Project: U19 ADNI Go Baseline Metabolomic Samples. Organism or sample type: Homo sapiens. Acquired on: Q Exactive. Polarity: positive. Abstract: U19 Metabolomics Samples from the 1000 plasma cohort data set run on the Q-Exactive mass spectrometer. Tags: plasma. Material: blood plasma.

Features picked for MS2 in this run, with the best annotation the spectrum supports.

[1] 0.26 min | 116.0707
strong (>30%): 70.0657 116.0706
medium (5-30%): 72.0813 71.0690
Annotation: Ion formula C5H10NO2+; adduct and structure open. Class: Carboxylic acids and derivatives. May be an in-source fragment.
Fragment ions: 70.0657 = C4H8N+; 72.0813 = C4H10N+; 116.0706 = precursor

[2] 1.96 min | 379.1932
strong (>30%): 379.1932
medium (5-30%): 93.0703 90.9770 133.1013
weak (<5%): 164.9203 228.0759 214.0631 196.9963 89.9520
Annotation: Likely formula C15H32O9 ([M+Na]+, ion C15H32NaO9+). Class: Glycerolipids. Another ion of the same compound would help confirm this.
Fragment ions: 93.0703 = C7H9+; 133.1013 = C10H13+; 379.1932 = precursor

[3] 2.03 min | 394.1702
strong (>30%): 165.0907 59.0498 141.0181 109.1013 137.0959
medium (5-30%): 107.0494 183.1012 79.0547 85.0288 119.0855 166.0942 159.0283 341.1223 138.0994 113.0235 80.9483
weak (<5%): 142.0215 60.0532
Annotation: Likely formula C16H24O10 ([M+NH4]+, ion C16H28NO10+).
Fragment ions: 59.0498 = C3H7O+; 79.0547 = C6H7+; 85.0288 = C4H5O2+; 107.0494 = C7H7O+; 109.1013 = C8H13+; 113.0235 = C5H5O3+; 119.0855 = C9H11+; 137.0959 = C9H13O+; 141.0181 = C6H5O4+; 159.0283 = C6H7O5+; 165.0907 = C10H13O2+; 183.1012 = C10H15O3+; 341.1223 = C16H21O8+

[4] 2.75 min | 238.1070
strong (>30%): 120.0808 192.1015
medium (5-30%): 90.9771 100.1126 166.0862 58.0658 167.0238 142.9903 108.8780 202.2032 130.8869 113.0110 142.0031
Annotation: Likely formula C12H15NO4 ([M+H]+, ion C12H16NO4+). Class: Carboxylic acids and derivatives.
Fragment ions: 58.0658 = C3H8N+; 120.0808 = C8H10N+; 166.0862 = C9H12NO2+; 192.1015 = C11H14NO2+
Possible structures for C12H15NO4 [M+H]+ (probability): N-lactoyl-phenylalanine, CC(O)C(=O)NC(Cc1ccccc1)C(=O)O: 0.27; not listed: 0.73

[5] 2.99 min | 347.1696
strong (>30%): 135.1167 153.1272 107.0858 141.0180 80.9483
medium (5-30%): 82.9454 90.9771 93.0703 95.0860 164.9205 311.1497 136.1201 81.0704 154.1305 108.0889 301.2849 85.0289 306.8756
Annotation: Ion formula C16H27O8+; adduct and structure open.
Fragment ions: 81.0704 = C6H9+; 85.0289 = C4H5O2+; 93.0703 = C7H9+; 95.0860 = C7H11+; 107.0858 = C8H11+; 135.1167 = C10H15+; 141.0180 = C6H5O4+; 153.1272 = C10H17O+; 311.1497 = C16H23O6+
